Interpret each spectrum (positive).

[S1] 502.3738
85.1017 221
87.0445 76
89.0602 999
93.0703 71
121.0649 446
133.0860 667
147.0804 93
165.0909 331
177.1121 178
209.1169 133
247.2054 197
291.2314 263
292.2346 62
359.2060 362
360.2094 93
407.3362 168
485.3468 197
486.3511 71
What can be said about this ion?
The ion is C27H52NO7+. tR 5.5 min.
Annotated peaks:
  85.1017 C6H13+
  87.0445 C4H7O2+
  93.0703 C7H9+
  121.0649 C8H9O+
  147.0804 C10H11O+
  165.0909 C10H13O2+
  209.1169 C12H17O3+
  247.2054 C17H27O+
  359.2060 C18H31O7+ loss of C9H21N
  407.3362 C22H47O6+ loss of C5H5NO
  485.3468 C27H49O7+ loss of NH3

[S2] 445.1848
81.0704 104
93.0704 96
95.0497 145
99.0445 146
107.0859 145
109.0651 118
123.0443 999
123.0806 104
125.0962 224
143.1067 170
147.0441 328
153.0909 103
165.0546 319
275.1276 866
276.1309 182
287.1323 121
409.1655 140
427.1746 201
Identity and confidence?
Formula only (level 4): ion C24H29O8+; adduct uncertain. tR 3.4 min.
Annotated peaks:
  81.0704 C6H9+
  93.0704 C7H9+
  95.0497 C6H7O+
  99.0445 C5H7O2+
  107.0859 C8H11+
  109.0651 C7H9O+
  123.0443 C7H7O2+
  143.1067 C8H15O2+
  147.0441 C9H7O2+
  153.0909 C9H13O2+
  165.0546 C9H9O3+
  275.1276 C16H19O4+ loss of C8H10O4
  409.1655 C24H25O6+ loss of 2 H2O
  427.1746 C24H27O7+ loss of H2O

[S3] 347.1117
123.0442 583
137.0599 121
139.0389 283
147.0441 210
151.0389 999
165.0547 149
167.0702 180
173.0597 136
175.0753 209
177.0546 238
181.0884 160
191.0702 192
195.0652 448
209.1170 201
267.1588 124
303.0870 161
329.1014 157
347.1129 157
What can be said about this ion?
Likely formula C18H18O7 ([M+H]+, ion C18H19O7+). tR 2.3 min.
Annotated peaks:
  123.0442 C7H7O2+
  137.0599 C8H9O2+
  139.0389 C7H7O3+
  147.0441 C9H7O2+
  151.0389 C8H7O3+ loss of C10H12O4
  165.0547 C9H9O3+ loss of C9H10O4
  167.0702 C9H11O3+ loss of C9H8O4
  173.0597 C11H9O2+ loss of C7H10O5
  175.0753 C11H11O2+ loss of C7H8O5
  177.0546 C10H9O3+ loss of C8H10O4
  191.0702 C11H11O3+ loss of C7H8O4
  195.0652 C10H11O4+ loss of C8H8O3
  303.0870 C16H15O6+ loss of C2H4O
  329.1014 C18H17O6+ loss of H2O
  347.1129 precursor

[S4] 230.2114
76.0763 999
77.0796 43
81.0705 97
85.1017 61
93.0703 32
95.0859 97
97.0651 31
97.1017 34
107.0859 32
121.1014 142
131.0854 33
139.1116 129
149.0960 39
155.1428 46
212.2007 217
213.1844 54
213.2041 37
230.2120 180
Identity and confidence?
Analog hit: Lauric isopropanolamide | CCCCCCCCCCCC(=O)NCC(C)O | [M+H]+ | delta -28.0313 | -C2H4. So [M+H]+ of C13H27NO2. The scaffold is a hypothesis. tR 4.4 min.
Annotated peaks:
  76.0763 C3H10NO+ loss of C10H18O
  81.0705 C6H9+ loss of C7H19NO2
  85.1017 C6H13+ loss of C7H15NO2
  95.0859 C7H11+ loss of C6H17NO2
  97.1017 C7H13+ loss of C6H15NO2
  155.1428 C10H19O+ loss of C3H9NO
  212.2007 C13H26NO+ loss of H2O
  213.1844 C13H25O2+ loss of NH3
  230.2120 precursor

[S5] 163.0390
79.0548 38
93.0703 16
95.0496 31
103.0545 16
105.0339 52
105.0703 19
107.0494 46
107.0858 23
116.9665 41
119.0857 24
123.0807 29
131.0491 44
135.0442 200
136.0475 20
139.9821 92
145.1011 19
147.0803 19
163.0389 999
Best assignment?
The ion is C9H7O3+. tR 2.4 min.
Annotated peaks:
  79.0548 C6H7+ loss of C3O3
  105.0339 C7H5O+ loss of C2H2O2
  107.0494 C7H7O+ loss of C2O2
  135.0442 C8H7O2+ loss of CO
  163.0389 precursor

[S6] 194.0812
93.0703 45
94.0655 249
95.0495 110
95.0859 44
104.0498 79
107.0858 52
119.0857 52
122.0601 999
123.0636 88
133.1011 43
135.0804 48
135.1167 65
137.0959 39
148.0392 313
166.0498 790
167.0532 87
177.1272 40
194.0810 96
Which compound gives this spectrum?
Likely formula C10H11NO3 ([M+H]+, ion C10H12NO3+). tR 3.2 min.
Annotated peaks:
  93.0703 C7H9+ loss of C3H3NO3
  94.0655 C6H8N+ loss of C4H4O3
  95.0495 C6H7O+ loss of C4H5NO2
  95.0859 C7H11+ loss of C3HNO3
  104.0498 C7H6N+ loss of C3H6O3
  107.0858 C8H11+ loss of C2HNO3
  119.0857 C9H11+ loss of CHNO3
  122.0601 C7H8NO+ loss of C3H4O2
  148.0392 C8H6NO2+ loss of C2H6O
  166.0498 C8H8NO3+ loss of C2H4
  194.0810 precursor

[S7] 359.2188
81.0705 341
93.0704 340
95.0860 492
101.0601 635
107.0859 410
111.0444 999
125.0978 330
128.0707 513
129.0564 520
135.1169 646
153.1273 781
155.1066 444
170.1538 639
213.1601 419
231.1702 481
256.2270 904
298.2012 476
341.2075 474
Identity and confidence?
The ion is C20H32NaO4+. This ion alone may not settle the call. tR 4.0 min.
Annotated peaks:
  81.0705 C6H9+
  93.0704 C7H9+
  95.0860 C7H11+
  101.0601 C5H9O2+
  107.0859 C8H11+
  111.0444 C6H7O2+
  135.1169 C10H15+
  153.1273 C10H17O+
  155.1066 C9H15O2+

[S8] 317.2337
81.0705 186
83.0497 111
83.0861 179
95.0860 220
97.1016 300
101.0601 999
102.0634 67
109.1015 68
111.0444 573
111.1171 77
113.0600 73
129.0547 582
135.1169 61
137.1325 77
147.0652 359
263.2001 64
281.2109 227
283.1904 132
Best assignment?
Likely formula C17H32O5 ([M+H]+, ion C17H33O5+). tR 4.7 min.
Annotated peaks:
  81.0705 C6H9+
  83.0497 C5H7O+
  83.0861 C6H11+
  95.0860 C7H11+
  97.1016 C7H13+
  101.0601 C5H9O2+
  109.1015 C8H13+
  111.0444 C6H7O2+
  111.1171 C8H15+
  113.0600 C6H9O2+
  129.0547 C6H9O3+ loss of C11H24O2
  135.1169 C10H15+ loss of C7H18O5
  137.1325 C10H17+ loss of C7H16O5
  147.0652 C6H11O4+ loss of C11H22O
  263.2001 C17H27O2+ loss of 3 H2O
  281.2109 C17H29O3+ loss of 2 H2O
  283.1904 C16H27O4+ loss of CH6O

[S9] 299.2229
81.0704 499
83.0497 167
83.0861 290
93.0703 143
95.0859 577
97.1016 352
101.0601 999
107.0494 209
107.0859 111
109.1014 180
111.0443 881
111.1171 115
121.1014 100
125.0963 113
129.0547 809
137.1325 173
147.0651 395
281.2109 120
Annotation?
Likely formula C17H30O4 ([M+H]+, ion C17H31O4+). Likely class: Fatty Acyls. tR 4.7 min.
Ranked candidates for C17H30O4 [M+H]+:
  C=CCOC(=O)CCCCC(=O)OCCCCCCCC (in silico), p=0.11
  something else, p=0.89
Annotated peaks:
  81.0704 C6H9+
  83.0497 C5H7O+
  83.0861 C6H11+
  93.0703 C7H9+
  95.0859 C7H11+
  97.1016 C7H13+
  101.0601 C5H9O2+ loss of C12H22O2
  107.0494 C7H7O+ loss of C10H24O3
  107.0859 C8H11+ loss of C9H20O4
  109.1014 C8H13+ loss of C9H18O4
  111.0443 C6H7O2+ loss of C11H24O2
  111.1171 C8H15+ loss of C9H16O4
  129.0547 C6H9O3+ loss of C11H22O
  137.1325 C10H17+ loss of C7H14O4
  147.0651 C6H11O4+ loss of C11H20
  281.2109 C17H29O3+ loss of H2O

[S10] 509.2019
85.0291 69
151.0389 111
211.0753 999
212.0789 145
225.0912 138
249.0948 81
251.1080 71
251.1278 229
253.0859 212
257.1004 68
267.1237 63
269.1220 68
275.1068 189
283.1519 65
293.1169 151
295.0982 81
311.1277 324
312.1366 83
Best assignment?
Likely formula C25H32O11 ([M+H]+, ion C25H33O11+). tR 2.0 min.
Annotated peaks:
  85.0291 C4H5O2+
  151.0389 C8H7O3+
  211.0753 C14H11O2+
  225.0912 C15H13O2+
  251.1080 C17H15O2+
  251.1278 C14H19O4+
  253.0859 C16H13O3+
  267.1237 C14H19O5+
  275.1068 C19H15O2+
  311.1277 C19H19O4+ loss of C6H14O7

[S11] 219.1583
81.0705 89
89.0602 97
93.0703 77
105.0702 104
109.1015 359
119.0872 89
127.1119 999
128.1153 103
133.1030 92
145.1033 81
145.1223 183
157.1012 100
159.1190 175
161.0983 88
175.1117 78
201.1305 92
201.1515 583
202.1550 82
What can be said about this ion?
The ion is C11H23O4+. This ion alone may not settle the call. tR 3.9 min.
Annotated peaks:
  81.0705 C6H9+ loss of C5H14O4
  89.0602 C4H9O2+ loss of C7H14O2
  93.0703 C7H9+ loss of C4H14O4
  105.0702 C8H9+ loss of C3H14O4
  109.1015 C8H13+ loss of C3H10O4
  127.1119 C8H15O+ loss of C3H8O3
  145.1223 C8H17O2+ loss of C3H6O2

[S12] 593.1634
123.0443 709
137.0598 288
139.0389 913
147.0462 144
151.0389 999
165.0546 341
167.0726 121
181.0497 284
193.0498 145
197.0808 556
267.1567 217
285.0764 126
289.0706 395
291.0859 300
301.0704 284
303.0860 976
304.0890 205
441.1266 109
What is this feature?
Likely formula C31H28O12 ([M+H]+, ion C31H29O12+). Likely class: Flavonoids. tR 2.6 min.
Ranked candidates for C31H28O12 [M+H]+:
  8,8'-Methylenebiscatechin, Oc1ccc(C2Oc3c(Cc4c(O)cc(O)c5c4OC(c4ccc(O)c(O)c4)C(O)C5)c(O)cc(O)c3CC2O)cc1O, p=0.10
  Oc1ccc(C2Oc3cc(O)c(Cc4c(O)cc(O)c5c4OC(c4ccc(O)c(O)c4)C(O)C5)c(O)c3CC2O)cc1O, p=0.09
  Oc1ccc(C2Oc3cc(O)c(Cc4c(O)cc5c(c4O)CC(O)C(c4ccc(O)c(O)c4)O5)c(O)c3CC2O)cc1O, p=0.08
  something else, p=0.73
Annotated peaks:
  123.0443 C7H7O2+
  137.0598 C8H9O2+
  139.0389 C7H7O3+
  151.0389 C8H7O3+
  165.0546 C9H9O3+
  181.0497 C9H9O4+
  193.0498 C10H9O4+
  197.0808 C10H13O4+
  285.0764 C16H13O5+
  289.0706 C15H13O6+
  291.0859 C15H15O6+
  301.0704 C16H13O6+
  303.0860 C16H15O6+

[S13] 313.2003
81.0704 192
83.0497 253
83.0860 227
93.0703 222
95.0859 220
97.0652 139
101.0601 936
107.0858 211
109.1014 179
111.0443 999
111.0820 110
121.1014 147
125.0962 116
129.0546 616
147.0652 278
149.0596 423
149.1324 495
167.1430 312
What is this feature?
The ion is C17H29O5+. tR 4.6 min.
Annotated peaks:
  81.0704 C6H9+
  83.0497 C5H7O+
  83.0860 C6H11+
  93.0703 C7H9+
  95.0859 C7H11+
  97.0652 C6H9O+
  101.0601 C5H9O2+
  107.0858 C8H11+
  109.1014 C8H13+
  111.0443 C6H7O2+
  129.0546 C6H9O3+ loss of C11H20O2
  147.0652 C6H11O4+ loss of C11H18O
  149.0596 C9H9O2+ loss of C8H20O3
  149.1324 C11H17+ loss of C6H12O5
  167.1430 C11H19O+ loss of C6H10O4

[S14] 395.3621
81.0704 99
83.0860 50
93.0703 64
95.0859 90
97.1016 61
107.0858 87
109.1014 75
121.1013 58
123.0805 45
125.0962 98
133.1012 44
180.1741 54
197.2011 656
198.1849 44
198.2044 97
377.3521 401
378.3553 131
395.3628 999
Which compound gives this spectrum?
Ion formula probably C24H47N2O2+. tR 5.1 min.
Annotated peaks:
  81.0704 C6H9+
  83.0860 C6H11+
  93.0703 C7H9+
  95.0859 C7H11+
  97.1016 C7H13+
  107.0858 C8H11+
  109.1014 C8H13+
  133.1012 C10H13+
  180.1741 C12H22N+
  197.2011 C12H25N2+ loss of C12H22O2
  198.1849 C12H24NO+ loss of C12H23NO
  377.3521 C24H45N2O+ loss of H2O
  395.3628 precursor

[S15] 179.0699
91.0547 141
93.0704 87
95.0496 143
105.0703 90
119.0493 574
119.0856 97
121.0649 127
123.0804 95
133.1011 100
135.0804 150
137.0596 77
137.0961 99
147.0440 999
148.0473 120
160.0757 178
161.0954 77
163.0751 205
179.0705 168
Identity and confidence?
The ion is C10H11O3+. tR 1.7 min.
Annotated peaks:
  91.0547 C7H7+ loss of C3H4O3
  93.0704 C7H9+ loss of C3H2O3
  95.0496 C6H7O+ loss of C4H4O2
  105.0703 C8H9+ loss of C2H2O3
  119.0493 C8H7O+ loss of C2H4O2
  121.0649 C8H9O+ loss of C2H2O2
  137.0596 C8H9O2+ loss of C2H2O
  147.0440 C9H7O2+ loss of CH4O
  179.0705 precursor

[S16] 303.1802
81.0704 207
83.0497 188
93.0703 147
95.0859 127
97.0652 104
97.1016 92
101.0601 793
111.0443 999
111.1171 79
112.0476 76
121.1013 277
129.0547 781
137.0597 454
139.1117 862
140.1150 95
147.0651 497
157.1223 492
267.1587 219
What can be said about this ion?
The ion is C15H27O6+. tR 4.0 min.
Annotated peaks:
  81.0704 C6H9+
  83.0497 C5H7O+
  93.0703 C7H9+
  95.0859 C7H11+
  97.0652 C6H9O+
  97.1016 C7H13+
  101.0601 C5H9O2+
  111.0443 C6H7O2+ loss of C9H20O4
  111.1171 C8H15+ loss of C7H12O6
  129.0547 C6H9O3+ loss of C9H18O3
  137.0597 C8H9O2+ loss of C7H18O4
  139.1117 C9H15O+ loss of C6H12O5
  147.0651 C6H11O4+ loss of C9H16O2
  157.1223 C9H17O2+ loss of C6H10O4
  267.1587 C15H23O4+ loss of 2 H2O

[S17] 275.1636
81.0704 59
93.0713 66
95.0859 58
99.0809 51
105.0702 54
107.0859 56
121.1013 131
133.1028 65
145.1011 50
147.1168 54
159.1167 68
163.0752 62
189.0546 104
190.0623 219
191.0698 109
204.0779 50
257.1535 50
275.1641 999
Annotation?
The ion is C17H23O3+. tR 5.0 min.
Annotated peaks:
  81.0704 C6H9+ loss of C11H14O3
  95.0859 C7H11+ loss of C10H12O3
  99.0809 C6H11O+ loss of C11H12O2
  105.0702 C8H9+ loss of C9H14O3
  107.0859 C8H11+ loss of C9H12O3
  145.1011 C11H13+ loss of C6H10O3
  147.1168 C11H15+ loss of C6H8O3
  159.1167 C12H15+ loss of C5H8O3
  163.0752 C10H11O2+ loss of C7H12O
  189.0546 C11H9O3+ loss of C6H14
  190.0623 C11H10O3+•
  191.0698 C11H11O3+ loss of C6H12
  204.0779 C12H12O3+•
  257.1535 C17H21O2+ loss of H2O
  275.1641 precursor

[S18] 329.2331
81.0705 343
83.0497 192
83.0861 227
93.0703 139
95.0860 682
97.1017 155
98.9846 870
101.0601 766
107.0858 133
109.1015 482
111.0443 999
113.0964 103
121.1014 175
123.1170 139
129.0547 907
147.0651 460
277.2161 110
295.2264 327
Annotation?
The ion is C18H33O5+. tR 5.1 min.
Annotated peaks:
  81.0705 C6H9+
  83.0497 C5H7O+
  83.0861 C6H11+
  93.0703 C7H9+
  95.0860 C7H11+
  97.1017 C7H13+
  101.0601 C5H9O2+
  107.0858 C8H11+
  109.1015 C8H13+
  111.0443 C6H7O2+
  113.0964 C7H13O+
  123.1170 C9H15+
  129.0547 C6H9O3+
  147.0651 C6H11O4+ loss of C12H22O

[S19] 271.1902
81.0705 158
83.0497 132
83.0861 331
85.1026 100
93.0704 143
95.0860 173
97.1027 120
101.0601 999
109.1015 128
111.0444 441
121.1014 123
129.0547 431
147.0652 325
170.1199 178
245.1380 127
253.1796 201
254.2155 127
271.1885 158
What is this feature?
The ion is C15H27O4+. tR 4.1 min.
Ranked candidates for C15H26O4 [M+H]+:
  6-[(Z)-non-3-enoxy]-6-oxohexanoic acid, CCCCCC=CCCOC(=O)CCCCC(=O)O, p=0.43
  something else, p=0.57
Annotated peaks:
  81.0705 C6H9+ loss of C9H18O4
  83.0497 C5H7O+ loss of C10H20O3
  83.0861 C6H11+ loss of C9H16O4
  93.0704 C7H9+ loss of C8H18O4
  95.0860 C7H11+ loss of C8H16O4
  101.0601 C5H9O2+ loss of C10H18O2
  109.1015 C8H13+ loss of C7H14O4
  111.0444 C6H7O2+ loss of C9H20O2
  129.0547 C6H9O3+ loss of C9H18O
  147.0652 C6H11O4+ loss of C9H16
  253.1796 C15H25O3+ loss of H2O
  271.1885 precursor

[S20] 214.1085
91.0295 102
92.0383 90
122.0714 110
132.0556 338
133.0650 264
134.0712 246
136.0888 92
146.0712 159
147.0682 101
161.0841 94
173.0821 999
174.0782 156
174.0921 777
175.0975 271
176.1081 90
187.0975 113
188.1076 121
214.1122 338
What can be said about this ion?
The ion is C11H12N5+. tR 7.2 min.
Annotated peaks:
  91.0295 C5H3N2+ loss of C6H9N3
  122.0714 C6H8N3+ loss of C5H4N2
  132.0556 C7H6N3+ loss of C4H6N2
  134.0712 C7H8N3+ loss of C4H4N2
  146.0712 C8H8N3+ loss of C3H4N2
  173.0821 C9H9N4+ loss of C2H3N
  174.0782 C8H8N5+ loss of C3H4
  187.0975 C10H11N4+ loss of HCN

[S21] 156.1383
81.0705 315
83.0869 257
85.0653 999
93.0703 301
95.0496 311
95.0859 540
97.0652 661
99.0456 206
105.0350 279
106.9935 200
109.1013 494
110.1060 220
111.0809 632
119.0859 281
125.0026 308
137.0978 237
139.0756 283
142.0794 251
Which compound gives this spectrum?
The ion is C9H18NO+. tR 3.0 min.
Annotated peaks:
  81.0705 C6H9+ loss of C3H9NO
  85.0653 C5H9O+ loss of C4H9N
  93.0703 C7H9+ loss of C2H9NO
  95.0859 C7H11+ loss of C2H7NO
  97.0652 C6H9O+ loss of C3H9N
  109.1013 C8H13+ loss of CH5NO
  111.0809 C7H11O+ loss of C2H7N

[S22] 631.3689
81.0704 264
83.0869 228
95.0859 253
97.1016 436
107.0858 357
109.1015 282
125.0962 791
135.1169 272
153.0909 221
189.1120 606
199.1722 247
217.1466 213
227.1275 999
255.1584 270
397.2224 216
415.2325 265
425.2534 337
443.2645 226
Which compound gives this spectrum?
Likely formula C32H54O12 ([M+H]+, ion C32H55O12+). tR 5.1 min.
Annotated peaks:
  81.0704 C6H9+
  95.0859 C7H11+
  97.1016 C7H13+
  107.0858 C8H11+
  109.1015 C8H13+
  135.1169 C10H15+
  153.0909 C9H13O2+
  189.1120 C9H17O4+
  227.1275 C12H19O4+
  255.1584 C14H23O4+
  397.2224 C21H33O7+
  415.2325 C21H35O8+
  425.2534 C23H37O7+
  443.2645 C23H39O8+ loss of C9H16O4

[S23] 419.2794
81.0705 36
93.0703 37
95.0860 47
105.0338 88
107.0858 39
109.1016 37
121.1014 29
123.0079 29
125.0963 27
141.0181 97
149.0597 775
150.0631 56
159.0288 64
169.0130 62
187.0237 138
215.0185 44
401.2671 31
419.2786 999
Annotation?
Level 4: C25H39O5+. tR 5.0 min.
Annotated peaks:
  81.0705 C6H9+
  93.0703 C7H9+
  95.0860 C7H11+
  105.0338 C7H5O+
  107.0858 C8H11+
  109.1016 C8H13+
  141.0181 C6H5O4+
  149.0597 C9H9O2+
  159.0288 C6H7O5+
  169.0130 C7H5O5+
  419.2786 precursor

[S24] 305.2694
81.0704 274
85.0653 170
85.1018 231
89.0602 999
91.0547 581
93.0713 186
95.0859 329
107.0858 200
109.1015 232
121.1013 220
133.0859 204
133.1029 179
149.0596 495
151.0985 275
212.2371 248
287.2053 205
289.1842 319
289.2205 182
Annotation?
Likely formula C17H36O4 ([M+H]+, ion C17H37O4+). tR 5.2 min.
Ranked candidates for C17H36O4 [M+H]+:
  2-[2-(2-undecoxyethoxy)ethoxy]ethanol, CCCCCCCCCCCOCCOCCOCCO, p=0.47
  something else, p=0.53
Annotated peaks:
  81.0704 C6H9+
  85.0653 C5H9O+
  85.1018 C6H13+
  91.0547 C7H7+
  95.0859 C7H11+
  107.0858 C8H11+ loss of C9H26O4
  109.1015 C8H13+ loss of C9H24O4

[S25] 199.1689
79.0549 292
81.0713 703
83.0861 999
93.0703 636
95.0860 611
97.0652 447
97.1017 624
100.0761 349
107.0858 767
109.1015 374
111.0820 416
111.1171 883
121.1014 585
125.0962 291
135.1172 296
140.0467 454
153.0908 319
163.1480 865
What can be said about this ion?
The ion is C12H23O2+. May be an in-source fragment. tR 4.9 min.
Annotated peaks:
  79.0549 C6H7+ loss of C6H16O2
  83.0861 C6H11+ loss of C6H12O2
  93.0703 C7H9+ loss of C5H14O2
  95.0860 C7H11+ loss of C5H12O2
  97.0652 C6H9O+ loss of C6H14O
  97.1017 C7H13+ loss of C5H10O2
  107.0858 C8H11+ loss of C4H12O2
  109.1015 C8H13+ loss of C4H10O2
  111.1171 C8H15+ loss of C4H8O2
  135.1172 C10H15+ loss of C2H8O2
  163.1480 C12H19+ loss of 2 H2O

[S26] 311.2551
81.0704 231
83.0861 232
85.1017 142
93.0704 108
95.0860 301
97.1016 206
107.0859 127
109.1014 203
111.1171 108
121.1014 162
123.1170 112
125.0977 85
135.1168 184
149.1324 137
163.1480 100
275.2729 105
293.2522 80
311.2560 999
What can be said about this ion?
Likely formula C17H36O3 ([M+Na]+, ion C17H36NaO3+). This ion alone may not settle the call. tR 5.6 min.
Annotated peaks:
  81.0704 C6H9+
  83.0861 C6H11+
  85.1017 C6H13+
  93.0704 C7H9+
  95.0860 C7H11+
  97.1016 C7H13+
  107.0859 C8H11+
  109.1014 C8H13+
  111.1171 C8H15+
  123.1170 C9H15+ loss of C8H21NaO3
  135.1168 C10H15+ loss of C7H21NaO3
  149.1324 C11H17+ loss of C6H19NaO3
  163.1480 C12H19+ loss of C5H17NaO3
  311.2560 precursor

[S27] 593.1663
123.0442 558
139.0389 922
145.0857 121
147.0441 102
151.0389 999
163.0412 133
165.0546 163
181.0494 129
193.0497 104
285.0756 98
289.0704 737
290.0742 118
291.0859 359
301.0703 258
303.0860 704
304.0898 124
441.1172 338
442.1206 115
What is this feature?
Likely formula C31H28O12 ([M+H]+, ion C31H29O12+). Likely class: Flavonoids. tR 3.0 min.
Ranked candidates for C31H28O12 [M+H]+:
  8,8'-Methylenebiscatechin, Oc1ccc(C2Oc3c(Cc4c(O)cc(O)c5c4OC(c4ccc(O)c(O)c4)C(O)C5)c(O)cc(O)c3CC2O)cc1O, p=0.10
  Oc1ccc(C2Oc3cc(O)c(Cc4c(O)cc(O)c5c4OC(c4ccc(O)c(O)c4)C(O)C5)c(O)c3CC2O)cc1O, p=0.09
  Oc1ccc(C2Oc3cc(O)c(Cc4c(O)cc5c(c4O)CC(O)C(c4ccc(O)c(O)c4)O5)c(O)c3CC2O)cc1O, p=0.08
  something else, p=0.73
Annotated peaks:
  123.0442 C7H7O2+
  139.0389 C7H7O3+
  145.0857 C7H13O3+
  147.0441 C9H7O2+
  151.0389 C8H7O3+
  165.0546 C9H9O3+
  181.0494 C9H9O4+
  193.0497 C10H9O4+
  285.0756 C16H13O5+
  289.0704 C15H13O6+
  291.0859 C15H15O6+
  301.0703 C16H13O6+
  303.0860 C16H15O6+
  441.1172 C23H21O9+ loss of C8H8O3

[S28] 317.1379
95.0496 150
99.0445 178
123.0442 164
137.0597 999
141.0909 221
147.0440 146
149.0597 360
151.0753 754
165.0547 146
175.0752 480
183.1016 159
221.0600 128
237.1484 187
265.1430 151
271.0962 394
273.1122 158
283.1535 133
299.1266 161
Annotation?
The ion is C18H21O5+. tR 2.3 min.
Annotated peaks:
  95.0496 C6H7O+
  99.0445 C5H7O2+
  123.0442 C7H7O2+ loss of C11H14O3
  137.0597 C8H9O2+ loss of C10H12O3
  141.0909 C8H13O2+ loss of C10H8O3
  147.0440 C9H7O2+ loss of C9H14O3
  149.0597 C9H9O2+ loss of C9H12O3
  151.0753 C9H11O2+ loss of C9H10O3
  165.0547 C9H9O3+ loss of C9H12O2
  175.0752 C11H11O2+ loss of C7H10O3
  183.1016 C10H15O3+ loss of C8H6O2
  221.0600 C15H9O2+ loss of C3H12O3
  271.0962 C16H15O4+ loss of C2H6O
  273.1122 C16H17O4+ loss of C2H4O

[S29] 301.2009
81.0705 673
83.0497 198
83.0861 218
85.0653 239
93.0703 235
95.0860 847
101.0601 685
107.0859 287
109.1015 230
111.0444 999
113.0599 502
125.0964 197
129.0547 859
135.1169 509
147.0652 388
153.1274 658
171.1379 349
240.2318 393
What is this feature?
Ion formula probably C16H29O5+. tR 4.6 min.
Annotated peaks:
  81.0705 C6H9+
  83.0497 C5H7O+
  83.0861 C6H11+
  85.0653 C5H9O+
  93.0703 C7H9+
  95.0860 C7H11+
  101.0601 C5H9O2+
  107.0859 C8H11+ loss of C8H18O5
  109.1015 C8H13+ loss of C8H16O5
  111.0444 C6H7O2+ loss of C10H22O3
  113.0599 C6H9O2+ loss of C10H20O3
  129.0547 C6H9O3+ loss of C10H20O2
  135.1169 C10H15+ loss of C6H14O5
  147.0652 C6H11O4+ loss of C10H18O
  153.1274 C10H17O+ loss of C6H12O4
  171.1379 C10H19O2+ loss of C6H10O3

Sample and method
Listed for the study as a whole: Homo sapiens, environmental samples
Mass spectrometer: Orbitrap (Q-Exactive)
Study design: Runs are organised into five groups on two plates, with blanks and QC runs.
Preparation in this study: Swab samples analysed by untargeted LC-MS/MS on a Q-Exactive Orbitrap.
Sample: material: swab
MassIVE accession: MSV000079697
